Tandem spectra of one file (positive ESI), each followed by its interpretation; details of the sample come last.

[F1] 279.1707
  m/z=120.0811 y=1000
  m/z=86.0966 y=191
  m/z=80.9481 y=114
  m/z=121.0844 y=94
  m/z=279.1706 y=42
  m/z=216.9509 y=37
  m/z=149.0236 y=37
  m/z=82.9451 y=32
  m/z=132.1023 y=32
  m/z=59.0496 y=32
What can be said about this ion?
Ion C15H23N2O3+, likely [M+H]+ of C15H22N2O3; structure open. Likely class: Carboxylic acids and derivatives. Estimated probability 0.97. RT = 2.6 min.
Annotated peaks: 86.0966 C5H12N+; 120.0811 C8H10N+; 279.1706 precursor

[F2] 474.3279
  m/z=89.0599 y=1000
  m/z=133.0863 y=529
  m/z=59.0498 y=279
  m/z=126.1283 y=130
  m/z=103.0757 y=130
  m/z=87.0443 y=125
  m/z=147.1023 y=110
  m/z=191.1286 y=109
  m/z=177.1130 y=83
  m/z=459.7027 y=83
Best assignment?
Ion C21H48NO10+, likely [M+NH4]+ of C21H44O10; structure open. Likely class: Organooxygen compounds. Estimated probability 0.95. RT = 3.0 min.
Chance of each structure for C21H44O10 [M+NH4]+: CCOCCOCCOCCOCCOCCOCCOCCOCCOCCOC 12%; something else 88%
Annotated peaks: 59.0498 C3H7O+; 87.0443 C4H7O2+; 89.0599 C4H9O2+; 103.0757 C5H11O2+; 133.0863 C6H13O3+; 147.1023 C7H15O3+; 177.1130 C8H17O4+; 191.1286 C9H19O4+

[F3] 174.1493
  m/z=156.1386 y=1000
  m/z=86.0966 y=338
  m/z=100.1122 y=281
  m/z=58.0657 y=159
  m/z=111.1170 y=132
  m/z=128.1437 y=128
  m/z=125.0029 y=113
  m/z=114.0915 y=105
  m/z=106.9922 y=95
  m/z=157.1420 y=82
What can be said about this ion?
Ion C9H20NO2+, likely [M+H]+ of C9H19NO2; structure open. Estimated probability 0.84. RT = 2.5 min.
Annotated peaks: 58.0657 C3H8N+; 86.0966 C5H12N+ (C4H8O2 lost); 100.1122 C6H14N+ (C3H6O2 lost); 111.1170 C8H15+ (CH5NO2 lost); 114.0915 C6H12NO+ (C3H8O lost); 128.1437 C8H18N+ (CH2O2 lost); 156.1386 C9H18NO+ (H2O lost)

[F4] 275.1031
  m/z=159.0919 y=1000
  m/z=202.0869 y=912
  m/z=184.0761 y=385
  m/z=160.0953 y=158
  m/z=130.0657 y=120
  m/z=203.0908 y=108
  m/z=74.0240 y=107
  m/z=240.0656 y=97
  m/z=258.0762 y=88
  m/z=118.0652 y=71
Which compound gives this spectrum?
Formula C14H14N2O4 ([M+H]+), rings plus double bonds: 9. No structure assigned. RT = 2.5 min.
Annotated peaks: 74.0240 C2H4NO2+; 118.0652 C8H8N+; 130.0657 C9H8N+; 159.0919 C10H11N2+; 184.0761 C12H10NO+ (C2H5NO3 lost); 202.0869 C12H12NO2+ (C2H3NO2 lost); 240.0656 C14H10NO3+ (H2O + NH3 lost); 258.0762 C14H12NO4+ (NH3 lost)

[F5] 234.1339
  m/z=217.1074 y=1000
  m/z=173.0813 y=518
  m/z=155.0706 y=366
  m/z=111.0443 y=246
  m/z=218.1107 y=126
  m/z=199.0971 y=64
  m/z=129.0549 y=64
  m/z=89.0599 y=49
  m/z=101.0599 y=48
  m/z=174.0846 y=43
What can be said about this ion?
Ion formula C10H20NO5+; adduct and structure open. Estimated probability 1.00. RT = 2.7 min.
Annotated peaks: 89.0599 C4H9O2+; 101.0599 C5H9O2+; 111.0443 C6H7O2+; 129.0549 C6H9O3+; 155.0706 C8H11O3+ (C2H9NO2 lost); 173.0813 C8H13O4+ (C2H7NO lost); 199.0971 C10H15O4+ (H2O + NH3 lost); 217.1074 C10H17O5+ (NH3 lost)

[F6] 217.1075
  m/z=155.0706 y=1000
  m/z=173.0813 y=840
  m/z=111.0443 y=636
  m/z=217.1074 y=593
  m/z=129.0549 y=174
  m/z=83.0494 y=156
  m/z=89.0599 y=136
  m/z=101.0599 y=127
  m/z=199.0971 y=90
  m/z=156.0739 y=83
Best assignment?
Ion formula C10H17O5+; adduct and structure open. Estimated probability 0.99. RT = 2.7 min.
Annotated peaks: 83.0494 C5H7O+; 89.0599 C4H9O2+; 101.0599 C5H9O2+; 111.0443 C6H7O2+; 129.0549 C6H9O3+ (C4H8O2 lost); 155.0706 C8H11O3+ (C2H6O2 lost); 173.0813 C8H13O4+ (C2H4O lost); 199.0971 C10H15O4+ (H2O lost); 217.1074 precursor

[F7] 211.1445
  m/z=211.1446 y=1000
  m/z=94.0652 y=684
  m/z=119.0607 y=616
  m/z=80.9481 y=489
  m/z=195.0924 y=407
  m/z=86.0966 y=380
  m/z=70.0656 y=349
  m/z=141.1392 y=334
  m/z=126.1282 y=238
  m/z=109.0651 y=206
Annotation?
Ion formula C11H19N2O2+; adduct and structure open. Likely class: Carboxylic acids and derivatives. Estimated probability 0.94. RT = 2.5 min.
Annotated peaks: 70.0656 C4H8N+; 86.0966 C5H12N+; 94.0652 C6H8N+; 109.0651 C7H9O+; 126.1282 C8H16N+ (C3H3NO2 lost); 141.1392 C8H17N2+ (C3H2O2 lost); 211.1446 precursor

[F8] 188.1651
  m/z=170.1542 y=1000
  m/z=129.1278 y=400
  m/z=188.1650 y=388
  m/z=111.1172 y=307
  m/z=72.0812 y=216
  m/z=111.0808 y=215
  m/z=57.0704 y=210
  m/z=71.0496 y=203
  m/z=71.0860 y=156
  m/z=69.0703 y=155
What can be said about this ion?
Ion formula C10H22NO2+; adduct and structure open. Estimated probability 1.00. RT = 2.7 min.
Annotated peaks: 57.0704 C4H9+; 69.0703 C5H9+; 71.0496 C4H7O+; 71.0860 C5H11+; 72.0812 C4H10N+; 111.0808 C7H11O+ (C3H11NO lost); 111.1172 C8H15+ (C2H7NO2 lost); 129.1278 C8H17O+ (C2H5NO lost); 170.1542 C10H20NO+ (H2O lost); 188.1650 precursor

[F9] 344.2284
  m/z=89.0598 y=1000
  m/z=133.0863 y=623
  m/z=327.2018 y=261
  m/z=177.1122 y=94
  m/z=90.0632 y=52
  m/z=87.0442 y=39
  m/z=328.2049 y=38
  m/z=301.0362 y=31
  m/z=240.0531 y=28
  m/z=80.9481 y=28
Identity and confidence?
heptaethylene glycol, OCCOCCOCCOCCOCCOCCOCCO; C14H30O8, [M+NH4]+. No standard was run. Likely class: Organooxygen compounds. Estimated probability 0.96. RT = 2.2 min.
Chance of each structure for C14H30O8 [M+NH4]+: heptaethylene glycol, OCCOCCOCCOCCOCCOCCOCCO 96%; something else 4%
Annotated peaks: 89.0598 C4H9O2+ from *CCOCCO; 133.0863 C6H13O3+ from *CCOCCOCCO; 177.1122 C8H17O4+ from *CCOCCOCCOCCO; 327.2018 C14H31O8+ (NH3 lost)

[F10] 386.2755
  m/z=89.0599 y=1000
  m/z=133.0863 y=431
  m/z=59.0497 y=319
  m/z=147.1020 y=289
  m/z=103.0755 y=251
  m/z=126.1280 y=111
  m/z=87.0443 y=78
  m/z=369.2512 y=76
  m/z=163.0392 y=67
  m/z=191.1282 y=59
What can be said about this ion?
Ion C17H40NO8+, likely [M+NH4]+ of C17H36O8; structure open. Likely class: Organooxygen compounds. Estimated probability 0.97. RT = 2.8 min.
Annotated peaks: 59.0497 C3H7O+; 87.0443 C4H7O2+; 89.0599 C4H9O2+; 103.0755 C5H11O2+; 133.0863 C6H13O3+; 147.1020 C7H15O3+; 191.1282 C9H19O4+

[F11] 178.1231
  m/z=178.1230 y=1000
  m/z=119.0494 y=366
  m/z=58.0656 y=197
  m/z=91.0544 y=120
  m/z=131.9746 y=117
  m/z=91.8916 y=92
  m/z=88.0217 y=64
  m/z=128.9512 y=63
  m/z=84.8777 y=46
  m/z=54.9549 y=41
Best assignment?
Ion formula C11H16NO+; adduct and structure open. Estimated probability 0.99. RT = 2.6 min.
Chance of each structure for C11H16NO [M]+: (2-formylphenyl)methyl-trimethylazanium, C[N+](C)(C)Cc1ccccc1C=O 19%; [(E)-2-(4-hydroxyphenyl)ethenyl]-trimethylazanium, C[N+](C)(C)C=Cc1ccc(O)cc1 9%; (3-formylphenyl)methyl-trimethylazanium, C[N+](C)(C)Cc1cccc(C=O)c1 5%; trimethyl(phenacyl)azanium, C[N+](C)(C)CC(=O)c1ccccc1 4%; something else 63%
Annotated peaks: 58.0656 C3H8N+; 91.0544 C7H7+ (C4H9NO lost); 119.0494 C8H7O+ (C3H9N lost); 178.1230 precursor

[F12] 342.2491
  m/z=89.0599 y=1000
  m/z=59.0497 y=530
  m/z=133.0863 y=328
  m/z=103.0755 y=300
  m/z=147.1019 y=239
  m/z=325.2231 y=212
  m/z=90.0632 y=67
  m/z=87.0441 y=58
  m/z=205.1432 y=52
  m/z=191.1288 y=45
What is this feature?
Ion C15H36NO7+, likely [M+NH4]+ of C15H32O7; structure open. Likely class: Organooxygen compounds. Estimated probability 0.99. RT = 2.7 min.
Chance of each structure for C15H32O7 [M+NH4]+: CCOCCOCCOCCOCCOCCOCCOC 11%; COCCOCCCOCCOCCOCCOCCOC (in silico) 8%; OCCCOCCCOCCCOCCOCCOCCO (in silico) 3%; something else 78%
Annotated peaks: 59.0497 C3H7O+; 87.0441 C4H7O2+; 89.0599 C4H9O2+; 103.0755 C5H11O2+; 133.0863 C6H13O3+; 147.1019 C7H15O3+; 325.2231 C15H33O7+ (NH3 lost)

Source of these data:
Species: Homo sapiens
Mass spectrometer: Q Exactive
Material: serum
Dataset: U19 T1000 Serum Untargeted Metabolomics
